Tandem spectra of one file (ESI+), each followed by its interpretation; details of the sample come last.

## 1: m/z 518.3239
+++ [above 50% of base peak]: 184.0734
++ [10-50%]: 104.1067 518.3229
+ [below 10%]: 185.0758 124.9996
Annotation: Fragments are those of a lysophosphatidylcholine. Mass fits LPC 18:3, C26H48NO7P, as [M+H]+. The chain is known only by its carbons and double bonds. RT 501 s.
Assigned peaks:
  m/z 518.3229 precursor
  m/z 184.0734 C5H15NO4P+
  m/z 124.9996 C2H6O4P+
  m/z 104.1067 C5H14NO+

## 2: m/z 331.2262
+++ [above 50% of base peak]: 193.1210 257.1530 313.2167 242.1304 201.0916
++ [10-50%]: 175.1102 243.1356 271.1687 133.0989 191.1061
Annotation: Ion formula C21H31O3+; adduct and structure open. (p = 1.00). RT 559 s.
Assigned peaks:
  m/z 313.2167 C21H29O2+ (H2O lost)
  m/z 271.1687 C18H23O2+ (C3H8O lost)
  m/z 257.1530 C17H21O2+ (C4H10O lost)
  m/z 242.1304 C16H18O2+•
  m/z 201.0916 C13H13O2+
  m/z 193.1210 C12H17O2+
  m/z 191.1061 C12H15O2+
  m/z 175.1102 C12H15O+

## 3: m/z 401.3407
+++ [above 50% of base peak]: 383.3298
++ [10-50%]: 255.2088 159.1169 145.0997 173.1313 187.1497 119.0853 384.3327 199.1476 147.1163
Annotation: Ion formula C27H45O2+; adduct and structure open. (p = 1.00). RT 523 s.
Assigned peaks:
  m/z 383.3298 C27H43O+ (H2O lost)
  m/z 255.2088 C19H27+
  m/z 199.1476 C15H19+
  m/z 173.1313 C13H17+
  m/z 159.1169 C12H15+
  m/z 147.1163 C11H15+
  m/z 145.0997 C11H13+
  m/z 119.0853 C9H11+

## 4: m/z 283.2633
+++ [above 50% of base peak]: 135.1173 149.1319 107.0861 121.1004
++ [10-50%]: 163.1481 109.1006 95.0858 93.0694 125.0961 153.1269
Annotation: C18H35O2+; most likely C18H34O2 as [M+H]+. No structure assigned. (p = 0.92). RT 616 s.
Assigned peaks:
  m/z 153.1269 C10H17O+
  m/z 149.1319 C11H17+
  m/z 135.1173 C10H15+
  m/z 125.0961 C8H13O+
  m/z 121.1004 C9H13+
  m/z 109.1006 C8H13+
  m/z 107.0861 C8H11+
  m/z 95.0858 C7H11+
  m/z 93.0694 C7H9+

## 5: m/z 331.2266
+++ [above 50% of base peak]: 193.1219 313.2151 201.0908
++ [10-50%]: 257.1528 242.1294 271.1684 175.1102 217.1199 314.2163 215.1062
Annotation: Ion formula C21H31O3+; adduct and structure open. (p = 1.00). RT 557 s.
Assigned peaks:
  m/z 313.2151 C21H29O2+ (H2O lost)
  m/z 271.1684 C18H23O2+ (C3H8O lost)
  m/z 257.1528 C17H21O2+ (C4H10O lost)
  m/z 242.1294 C16H18O2+•
  m/z 215.1062 C14H15O2+
  m/z 201.0908 C13H13O2+
  m/z 193.1219 C12H17O2+
  m/z 175.1102 C12H15O+

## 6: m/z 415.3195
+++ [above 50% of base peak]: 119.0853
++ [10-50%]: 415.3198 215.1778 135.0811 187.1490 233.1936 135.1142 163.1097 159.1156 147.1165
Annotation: Ion formula C27H43O3+; adduct and structure open. (p = 0.99). RT 485 s.
Assigned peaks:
  m/z 415.3198 precursor
  m/z 215.1778 C16H23+
  m/z 159.1156 C12H15+
  m/z 147.1165 C11H15+
  m/z 135.0811 C9H11O+
  m/z 119.0853 C9H11+

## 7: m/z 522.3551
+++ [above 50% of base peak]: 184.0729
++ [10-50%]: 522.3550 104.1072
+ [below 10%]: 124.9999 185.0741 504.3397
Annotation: lysophosphatidylcholine; LPC 18:1; C26H52NO7P; [M+H]+. RT 564 s.
Assigned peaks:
  m/z 522.3550 precursor
  m/z 504.3397 C26H51NO6P+ (H2O lost)
  m/z 184.0729 C5H15NO4P+
  m/z 124.9999 C2H6O4P+
  m/z 104.1072 C5H14NO+

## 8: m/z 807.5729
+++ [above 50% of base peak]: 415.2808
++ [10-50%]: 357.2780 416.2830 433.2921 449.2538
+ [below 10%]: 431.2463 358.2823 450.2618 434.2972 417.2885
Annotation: Ion formula C48H80NaO8+; adduct and structure open. (p = 1.00). RT 496 s.
Assigned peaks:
  m/z 449.2538 C25H37O7+
  m/z 357.2780 C24H37O2+

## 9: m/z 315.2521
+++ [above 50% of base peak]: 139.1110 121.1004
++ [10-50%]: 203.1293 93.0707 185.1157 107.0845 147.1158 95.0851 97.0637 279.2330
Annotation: C18H35O4+; most likely C18H34O4 as [M+H]+. No structure assigned. (p = 0.95). RT 515 s.
Assigned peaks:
  m/z 279.2330 C18H31O2+ (2 H2O lost)
  m/z 185.1157 C10H17O3+
  m/z 147.1158 C11H15+
  m/z 139.1110 C9H15O+
  m/z 121.1004 C9H13+
  m/z 107.0845 C8H11+
  m/z 97.0637 C6H9O+
  m/z 95.0851 C7H11+
  m/z 93.0707 C7H9+

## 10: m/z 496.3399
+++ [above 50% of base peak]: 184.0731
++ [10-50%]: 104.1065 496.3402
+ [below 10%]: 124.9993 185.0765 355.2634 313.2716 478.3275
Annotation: LPC 16:0, C24H50NO7P, [M+H]+; lysophosphatidylcholine by its class-specific fragments. RT 549 s.
Assigned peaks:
  m/z 496.3402 precursor
  m/z 478.3275 C24H49NO6P+ (H2O lost)
  m/z 313.2716 C19H37O3+
  m/z 184.0731 C5H15NO4P+
  m/z 124.9993 C2H6O4P+
  m/z 104.1065 C5H14NO+

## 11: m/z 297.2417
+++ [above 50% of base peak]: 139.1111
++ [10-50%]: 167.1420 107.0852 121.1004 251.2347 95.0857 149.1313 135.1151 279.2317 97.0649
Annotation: Ion formula C18H33O3+; adduct and structure open. (p = 0.99). RT 606 s.
Assigned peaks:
  m/z 279.2317 C18H31O2+ (H2O lost)
  m/z 251.2347 C17H31O+ (CH2O2 lost)
  m/z 167.1420 C11H19O+
  m/z 149.1313 C11H17+
  m/z 139.1111 C9H15O+
  m/z 121.1004 C9H13+
  m/z 107.0852 C8H11+
  m/z 97.0649 C6H9O+
  m/z 95.0857 C7H11+

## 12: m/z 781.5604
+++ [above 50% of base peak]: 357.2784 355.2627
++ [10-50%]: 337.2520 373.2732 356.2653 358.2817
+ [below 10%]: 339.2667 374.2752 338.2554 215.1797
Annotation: Ion formula C48H77O8+; adduct and structure open. Likely class: Steroids and steroid derivatives. (p = 0.98). RT 506 s.
Assigned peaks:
  m/z 373.2732 C24H37O3+
  m/z 357.2784 C24H37O2+
  m/z 355.2627 C24H35O2+
  m/z 339.2667 C24H35O+
  m/z 337.2520 C24H33O+
  m/z 215.1797 C16H23+
Structure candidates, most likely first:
  7alpha-hydroxy-3-oxo-5beta-cholan-24-oate, CC(CCC(=O)O)C1CCC2C3C(O)CC4CC(=O)CCC4(C)C3CCC12C as [2M+H]+ (0.10)
  CC(CCC(=O)O)C1CCC2C3C(O)CC4CC(OC(=O)CCC(C)C5CCC6C7C(O)CC8CC(O)CCC8(C)C7CC(=O)C56C)CCC4(C)C3CCC12C as [M+H]+ (0.05)
  12alpha-hydroxy-3-oxo-5beta-cholan-24-oate, CC(CCC(=O)O)C1CCC2C3CCC4CC(=O)CCC4(C)C3CC(O)C12C as [2M+H]+ (0.04)
  other (0.81)

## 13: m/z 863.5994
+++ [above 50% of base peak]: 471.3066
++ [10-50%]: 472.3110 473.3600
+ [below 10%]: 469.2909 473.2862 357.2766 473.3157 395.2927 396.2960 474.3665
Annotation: Not annotated. RT 497 s.

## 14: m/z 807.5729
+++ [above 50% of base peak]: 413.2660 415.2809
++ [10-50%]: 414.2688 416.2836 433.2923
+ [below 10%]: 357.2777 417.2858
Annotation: Ion formula C48H80NaO8+; adduct and structure open. Likely class: Steroids and steroid derivatives. (p = 1.00). RT 505 s.

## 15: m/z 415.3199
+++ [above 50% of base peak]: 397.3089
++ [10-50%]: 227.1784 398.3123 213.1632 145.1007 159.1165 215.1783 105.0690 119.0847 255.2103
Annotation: Ion formula C27H43O3+; adduct and structure open. Likely class: Steroids and steroid derivatives. (p = 1.00). RT 511 s.
Assigned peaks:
  m/z 397.3089 C27H41O2+ (H2O lost)
  m/z 255.2103 C19H27+
  m/z 227.1784 C17H23+
  m/z 215.1783 C16H23+
  m/z 213.1632 C16H21+
  m/z 159.1165 C12H15+
  m/z 145.1007 C11H13+
  m/z 119.0847 C9H11+
  m/z 105.0690 C8H9+

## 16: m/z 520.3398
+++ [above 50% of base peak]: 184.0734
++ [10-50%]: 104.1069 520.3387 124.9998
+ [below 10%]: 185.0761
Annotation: Fragments are those of a lysophosphatidylcholine. Mass fits LPC 18:2, C26H50NO7P, as [M+H]+. The chain is known only by its carbons and double bonds. RT 530 s.
Assigned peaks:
  m/z 520.3387 precursor
  m/z 184.0734 C5H15NO4P+
  m/z 124.9998 C2H6O4P+
  m/z 104.1069 C5H14NO+

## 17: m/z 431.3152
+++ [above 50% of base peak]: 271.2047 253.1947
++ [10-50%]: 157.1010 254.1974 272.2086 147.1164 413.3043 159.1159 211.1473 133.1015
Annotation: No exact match. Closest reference: diosgenin, CC1CCC2(OC1)OC1CC3C4CC=C5CC(O)CCC5(C)C4CCC3(C)C1C2C ([M+H]+ 415.3207), shifted by +15.9949 (+O). Likely C27H42O4, observed as [M+H]+. Suggests an extra oxygen (hydroxylated or oxidized form). The scaffold is a hypothesis. RT 562 s.
Assigned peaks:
  m/z 271.2047 C19H27O+
  m/z 253.1947 C19H25+
  m/z 211.1473 C16H19+
  m/z 159.1159 C12H15+
  m/z 157.1010 C12H13+
  m/z 147.1164 C11H15+
  m/z 133.1015 C10H13+

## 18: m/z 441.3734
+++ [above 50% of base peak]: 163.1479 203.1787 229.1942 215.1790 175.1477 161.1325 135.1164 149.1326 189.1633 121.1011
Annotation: C30H48O2, seen as [M+H]+. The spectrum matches Soyaspongenol C, CC1(C)C=CC2(C)CCC3(C)C(=CCC4C5(C)CCC(O)C(C)(CO)C5CCC43C)C2C1 (MSI level 2). RT 626 s.
Assigned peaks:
  m/z 229.1942 C17H25+
  m/z 215.1790 C16H23+
  m/z 203.1787 C15H23+
  m/z 189.1633 C14H21+
  m/z 175.1477 C13H19+
  m/z 163.1479 C12H19+
  m/z 161.1325 C12H17+
  m/z 149.1326 C11H17+
  m/z 135.1164 C10H15+
  m/z 121.1011 C9H13+

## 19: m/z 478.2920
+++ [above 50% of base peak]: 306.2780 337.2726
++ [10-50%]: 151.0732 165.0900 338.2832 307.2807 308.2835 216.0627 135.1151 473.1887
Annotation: [M+H]+ of LPE 18:2, C23H44NO7P (rule-based lipid annotation). RT 525 s.
Assigned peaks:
  m/z 338.2832 C17H41NO3P+
  m/z 337.2726 C21H37O3+
  m/z 306.2780 C20H36NO+
  m/z 216.0627 C5H15NO6P+
  m/z 165.0900 C10H13O2+

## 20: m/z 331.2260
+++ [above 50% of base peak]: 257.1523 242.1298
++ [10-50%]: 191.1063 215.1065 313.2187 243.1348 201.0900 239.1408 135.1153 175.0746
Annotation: Ion formula C21H31O3+; adduct and structure open. (p = 1.00). RT 548 s.
Assigned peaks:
  m/z 257.1523 C17H21O2+ (C4H10O lost)
  m/z 242.1298 C16H18O2+•
  m/z 215.1065 C14H15O2+
  m/z 201.0900 C13H13O2+
  m/z 191.1063 C12H15O2+
  m/z 175.0746 C11H11O2+
  m/z 135.1153 C10H15+

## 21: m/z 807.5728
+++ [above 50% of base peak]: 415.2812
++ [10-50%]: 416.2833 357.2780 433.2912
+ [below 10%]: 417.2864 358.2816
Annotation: Ion formula C48H80NaO8+; adduct and structure open. Likely class: Steroids and steroid derivatives. (p = 1.00). RT 497 s.
Assigned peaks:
  m/z 357.2780 C24H37O2+

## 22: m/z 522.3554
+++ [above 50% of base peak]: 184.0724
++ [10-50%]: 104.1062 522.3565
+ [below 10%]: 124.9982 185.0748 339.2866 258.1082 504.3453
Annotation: Fragments are those of a lysophosphatidylcholine. Mass fits LPC 18:1, C26H52NO7P, as [M+H]+. RT 562 s.
Assigned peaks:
  m/z 522.3565 precursor
  m/z 504.3453 C26H51NO6P+ (H2O lost)
  m/z 339.2866 C21H39O3+
  m/z 258.1082 C8H21NO6P+
  m/z 184.0724 C5H15NO4P+
  m/z 104.1062 C5H14NO+

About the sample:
Listed for the study as a whole: Homo sapiens, Rattus norvegicus
Instrument: maXis
Preparation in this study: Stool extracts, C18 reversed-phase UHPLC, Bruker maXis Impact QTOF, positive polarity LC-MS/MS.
Material: stool
Method: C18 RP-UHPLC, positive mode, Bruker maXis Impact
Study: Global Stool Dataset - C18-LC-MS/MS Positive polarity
